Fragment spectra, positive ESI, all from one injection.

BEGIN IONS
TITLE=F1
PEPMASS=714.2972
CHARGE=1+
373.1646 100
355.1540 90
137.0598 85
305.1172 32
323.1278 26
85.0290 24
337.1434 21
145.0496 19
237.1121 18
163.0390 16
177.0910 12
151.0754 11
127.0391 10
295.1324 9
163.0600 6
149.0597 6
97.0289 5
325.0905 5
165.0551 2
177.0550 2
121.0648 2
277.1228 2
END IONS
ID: Ion C33H48NO16+, likely [M+NH4]+ of C33H44O16; structure open. Likely class: Lignan glycosides. Retention time: 312 s.
Structure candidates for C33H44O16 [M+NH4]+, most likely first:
  Arctigenin 4'-O-beta-gentiobioside, COc1ccc(CC2COC(=O)C2Cc2ccc(OC3OC(COC4OC(CO)C(O)C(O)C4O)C(O)C(O)C3O)c(OC)c2)cc1OC, p=0.47
  something else, p=0.53
Fragment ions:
  85.0290 = C4H5O2+
  97.0289 = C5H5O2+
  127.0391 = C6H7O3+
  137.0598 = C8H9O2+
  145.0496 = C6H9O4+
  149.0597 = C9H9O2+
  151.0754 = C9H11O2+
  163.0390 = C9H7O3+
  163.0600 = C6H11O5+
  177.0910 = C11H13O2+
  237.1121 = C13H17O4+
  295.1324 = C19H19O3+
  305.1172 = C20H17O3+
  323.1278 = C20H19O4+
  325.0905 = C15H17O8+
  337.1434 = C21H21O4+
  355.1540 = C21H23O5+
  373.1646 = C21H25O6+

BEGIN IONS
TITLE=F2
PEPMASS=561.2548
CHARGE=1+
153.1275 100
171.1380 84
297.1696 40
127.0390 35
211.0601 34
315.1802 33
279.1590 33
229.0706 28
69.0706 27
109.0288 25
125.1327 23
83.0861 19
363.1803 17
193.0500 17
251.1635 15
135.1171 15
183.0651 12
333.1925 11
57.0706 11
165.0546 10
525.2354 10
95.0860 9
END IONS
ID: Ion C26H41O13+, likely [M+H]+ of C26H40O13; structure open. Retention time: 315 s.
Fragment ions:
  57.0706 = C4H9+
  69.0706 = C5H9+
  83.0861 = C6H11+
  95.0860 = C7H11+
  109.0288 = C6H5O2+
  125.1327 = C9H17+
  127.0390 = C6H7O3+
  135.1171 = C10H15+
  153.1275 = C10H17O+
  165.0546 = C9H9O3+
  171.1380 = C10H19O2+
  183.0651 = C9H11O4+
  193.0500 = C10H9O4+
  211.0601 = C10H11O5+
  229.0706 = C10H13O6+
  251.1635 = C15H23O3+
  279.1590 = C16H23O4+
  297.1696 = C16H25O5+
  315.1802 = C16H27O6+
  333.1925 = C16H29O7+
  363.1803 = C20H27O6+
  525.2354 = C26H37O11+

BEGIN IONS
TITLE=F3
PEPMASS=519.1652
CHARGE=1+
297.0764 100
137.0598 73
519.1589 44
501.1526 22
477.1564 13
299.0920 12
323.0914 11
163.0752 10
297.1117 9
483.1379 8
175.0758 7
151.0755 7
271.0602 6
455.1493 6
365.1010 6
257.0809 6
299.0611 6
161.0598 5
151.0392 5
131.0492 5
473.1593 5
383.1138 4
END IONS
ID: Ion C29H27O9+, likely [M+H]+ of C29H26O9; structure open. Retention time: 315 s.
Fragment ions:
  131.0492 = C9H7O+
  137.0598 = C8H9O2+
  151.0392 = C8H7O3+
  151.0755 = C9H11O2+
  161.0598 = C10H9O2+
  163.0752 = C10H11O2+
  175.0758 = C11H11O2+
  257.0809 = C15H13O4+
  271.0602 = C15H11O5+
  297.0764 = C17H13O5+
  297.1117 = C18H17O4+
  299.0920 = C17H15O5+
  323.0914 = C19H15O5+
  365.1010 = C21H17O6+
  383.1138 = C21H19O7+
  455.1493 = C28H23O6+
  473.1593 = C28H25O7+
  477.1564 = C27H25O8+
  501.1526 = C29H25O8+

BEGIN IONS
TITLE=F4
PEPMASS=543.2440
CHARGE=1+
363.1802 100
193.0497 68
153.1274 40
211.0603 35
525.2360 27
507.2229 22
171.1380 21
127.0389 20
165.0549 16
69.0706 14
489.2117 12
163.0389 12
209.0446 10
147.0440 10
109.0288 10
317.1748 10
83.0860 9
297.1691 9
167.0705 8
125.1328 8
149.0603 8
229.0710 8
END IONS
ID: Ion formula C26H39O12+; adduct and structure open. Retention time: 315 s.
Fragment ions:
  69.0706 = C5H9+
  83.0860 = C6H11+
  109.0288 = C6H5O2+
  125.1328 = C9H17+
  127.0389 = C6H7O3+
  147.0440 = C9H7O2+
  149.0603 = C9H9O2+
  153.1274 = C10H17O+
  163.0389 = C9H7O3+
  165.0549 = C9H9O3+
  167.0705 = C9H11O3+
  171.1380 = C10H19O2+
  193.0497 = C10H9O4+
  209.0446 = C10H9O5+
  211.0603 = C10H11O5+
  229.0710 = C10H13O6+
  297.1691 = C16H25O5+
  317.1748 = C19H25O4+
  363.1802 = C20H27O6+
  489.2117 = C26H33O9+
  507.2229 = C26H35O10+
  525.2360 = C26H37O11+

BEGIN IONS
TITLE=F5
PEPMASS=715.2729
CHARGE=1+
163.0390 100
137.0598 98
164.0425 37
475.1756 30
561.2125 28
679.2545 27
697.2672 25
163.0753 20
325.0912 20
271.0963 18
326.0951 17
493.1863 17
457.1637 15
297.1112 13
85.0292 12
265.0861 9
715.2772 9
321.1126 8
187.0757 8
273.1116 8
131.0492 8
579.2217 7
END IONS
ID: Ion C40H43O12+, likely [M+H]+ of C40H42O12; structure open. Likely class: Furanoid lignans. Retention time: 316 s.
Fragment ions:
  85.0292 = C4H5O2+
  131.0492 = C9H7O+
  137.0598 = C8H9O2+
  163.0390 = C9H7O3+
  163.0753 = C10H11O2+
  187.0757 = C12H11O2+
  265.0861 = C17H13O3+
  271.0963 = C16H15O4+
  273.1116 = C16H17O4+
  297.1112 = C18H17O4+
  321.1126 = C20H17O4+
  325.0912 = C15H17O8+
  326.0951 = C22H14O3+•
  457.1637 = C28H25O6+
  475.1756 = C28H27O7+
  493.1863 = C28H29O8+
  561.2125 = C32H33O9+
  579.2217 = C32H35O10+
  679.2545 = C40H39O10+
  697.2672 = C40H41O11+
  715.2772 = precursor

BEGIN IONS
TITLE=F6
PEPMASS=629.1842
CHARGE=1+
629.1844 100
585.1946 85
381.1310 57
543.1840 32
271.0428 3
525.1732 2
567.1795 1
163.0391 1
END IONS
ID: Ion C29H34NaO14+, likely [M+Na]+ of C29H34O14; structure open. Retention time: 317 s.
Fragment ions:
  381.1310 = C20H22NaO6+
  543.1840 = C26H32NaO11+
  585.1946 = C28H34NaO12+
  629.1844 = precursor

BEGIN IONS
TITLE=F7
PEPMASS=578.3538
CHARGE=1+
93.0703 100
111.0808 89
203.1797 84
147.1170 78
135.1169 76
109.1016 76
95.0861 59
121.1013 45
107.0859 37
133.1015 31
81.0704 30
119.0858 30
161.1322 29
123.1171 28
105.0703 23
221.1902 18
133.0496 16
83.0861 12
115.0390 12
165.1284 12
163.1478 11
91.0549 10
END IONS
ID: Ion C28H52NO11+, likely [M+NH4]+ of C28H48O11; structure open. Retention time: 317 s.
Fragment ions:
  81.0704 = C6H9+
  83.0861 = C6H11+
  91.0549 = C7H7+
  93.0703 = C7H9+
  95.0861 = C7H11+
  105.0703 = C8H9+
  107.0859 = C8H11+
  109.1016 = C8H13+
  111.0808 = C7H11O+
  115.0390 = C5H7O3+
  119.0858 = C9H11+
  121.1013 = C9H13+
  123.1171 = C9H15+
  133.0496 = C5H9O4+
  133.1015 = C10H13+
  135.1169 = C10H15+
  147.1170 = C11H15+
  161.1322 = C12H17+
  163.1478 = C12H19+
  165.1284 = C11H17O+
  203.1797 = C15H23+
  221.1902 = C15H25O+

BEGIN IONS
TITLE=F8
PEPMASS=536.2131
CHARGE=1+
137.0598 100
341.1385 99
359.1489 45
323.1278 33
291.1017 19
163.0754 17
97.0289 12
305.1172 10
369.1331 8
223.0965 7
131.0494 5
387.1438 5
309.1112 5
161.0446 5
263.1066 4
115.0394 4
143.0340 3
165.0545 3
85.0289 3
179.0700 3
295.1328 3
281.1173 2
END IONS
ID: Ion C26H34NO11+, likely [M+NH4]+ of C26H30O11; structure open. Likely class: Lignan glycosides. Retention time: 318 s.
Fragment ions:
  97.0289 = C5H5O2+
  131.0494 = C9H7O+
  137.0598 = C8H9O2+
  161.0446 = C6H9O5+
  163.0754 = C10H11O2+
  223.0965 = C12H15O4+
  263.1066 = C18H15O2+
  291.1017 = C19H15O3+
  309.1112 = C19H17O4+
  323.1278 = C20H19O4+
  341.1385 = C20H21O5+
  359.1489 = C20H23O6+
  369.1331 = C21H21O6+
  387.1438 = C21H23O7+

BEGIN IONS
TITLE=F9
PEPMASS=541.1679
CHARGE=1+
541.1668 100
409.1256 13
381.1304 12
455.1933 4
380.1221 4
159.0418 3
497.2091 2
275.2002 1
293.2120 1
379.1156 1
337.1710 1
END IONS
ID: Ion C26H30NaO11+, likely [M+Na]+ of C26H30O11; structure open. Retention time: 318 s.
Fragment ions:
  159.0418 = C8H8NaO2+
  275.2002 = C18H27O2+
  379.1156 = C20H20NaO6+
  380.1221 = C20H21NaO6+•
  381.1304 = C20H22NaO6+
  409.1256 = C21H22NaO7+
  541.1668 = precursor

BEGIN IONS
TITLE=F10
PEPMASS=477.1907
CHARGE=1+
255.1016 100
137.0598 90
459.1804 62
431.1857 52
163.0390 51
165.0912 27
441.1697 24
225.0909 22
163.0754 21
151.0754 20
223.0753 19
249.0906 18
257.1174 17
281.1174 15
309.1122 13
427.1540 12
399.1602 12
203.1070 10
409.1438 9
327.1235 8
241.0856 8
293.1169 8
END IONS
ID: Ion formula C28H29O7+; adduct and structure open. Retention time: 320 s.
Fragment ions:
  137.0598 = C8H9O2+
  151.0754 = C9H11O2+
  163.0390 = C9H7O3+
  163.0754 = C10H11O2+
  165.0912 = C10H13O2+
  203.1070 = C13H15O2+
  223.0753 = C15H11O2+
  225.0909 = C15H13O2+
  241.0856 = C15H13O3+
  249.0906 = C17H13O2+
  255.1016 = C16H15O3+
  257.1174 = C16H17O3+
  281.1174 = C18H17O3+
  293.1169 = C19H17O3+
  309.1122 = C19H17O4+
  327.1235 = C19H19O5+
  399.1602 = C26H23O4+
  409.1438 = C27H21O4+
  427.1540 = C27H23O5+
  431.1857 = C27H27O5+
  441.1697 = C28H25O5+
  459.1804 = C28H27O6+

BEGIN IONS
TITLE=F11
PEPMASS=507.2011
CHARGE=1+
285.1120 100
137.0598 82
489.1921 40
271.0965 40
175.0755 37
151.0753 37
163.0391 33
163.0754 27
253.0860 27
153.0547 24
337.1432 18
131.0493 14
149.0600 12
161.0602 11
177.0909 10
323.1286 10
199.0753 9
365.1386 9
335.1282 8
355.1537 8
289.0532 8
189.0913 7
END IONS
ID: Ion formula C29H31O8+; adduct and structure open. Possibly formed in the source. Retention time: 321 s.
Fragment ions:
  131.0493 = C9H7O+
  137.0598 = C8H9O2+
  149.0600 = C9H9O2+
  151.0753 = C9H11O2+
  153.0547 = C8H9O3+
  161.0602 = C10H9O2+
  163.0391 = C9H7O3+
  163.0754 = C10H11O2+
  175.0755 = C11H11O2+
  177.0909 = C11H13O2+
  189.0913 = C12H13O2+
  199.0753 = C13H11O2+
  253.0860 = C16H13O3+
  271.0965 = C16H15O4+
  285.1120 = C17H17O4+
  323.1286 = C20H19O4+
  335.1282 = C21H19O4+
  337.1432 = C21H21O4+
  355.1537 = C21H23O5+
  365.1386 = C22H21O5+
  489.1921 = C29H29O7+

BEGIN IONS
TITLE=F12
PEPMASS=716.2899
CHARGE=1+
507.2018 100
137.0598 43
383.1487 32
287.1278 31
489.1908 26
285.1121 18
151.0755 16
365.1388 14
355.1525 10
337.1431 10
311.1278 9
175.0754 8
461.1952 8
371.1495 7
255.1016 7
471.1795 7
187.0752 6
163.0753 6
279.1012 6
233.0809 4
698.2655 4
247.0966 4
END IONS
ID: Ion C36H46NO14+, likely [M+NH4]+ of C36H42O14; structure open. Likely class: 2-arylbenzofuran flavonoids. Retention time: 326 s.
Fragment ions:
  137.0598 = C8H9O2+
  151.0755 = C9H11O2+
  163.0753 = C10H11O2+
  175.0754 = C11H11O2+
  187.0752 = C12H11O2+
  233.0809 = C13H13O4+
  255.1016 = C16H15O3+
  279.1012 = C18H15O3+
  285.1121 = C17H17O4+
  287.1278 = C17H19O4+
  311.1278 = C19H19O4+
  337.1431 = C21H21O4+
  355.1525 = C21H23O5+
  365.1388 = C22H21O5+
  371.1495 = C21H23O6+
  383.1487 = C22H23O6+
  461.1952 = C28H29O6+
  489.1908 = C29H29O7+
  507.2018 = C29H31O8+

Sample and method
Species: Forsythia
Acquired on: Orbitrap Fusion
Setting: botanical garden, adult live plants
Material: stem
Study: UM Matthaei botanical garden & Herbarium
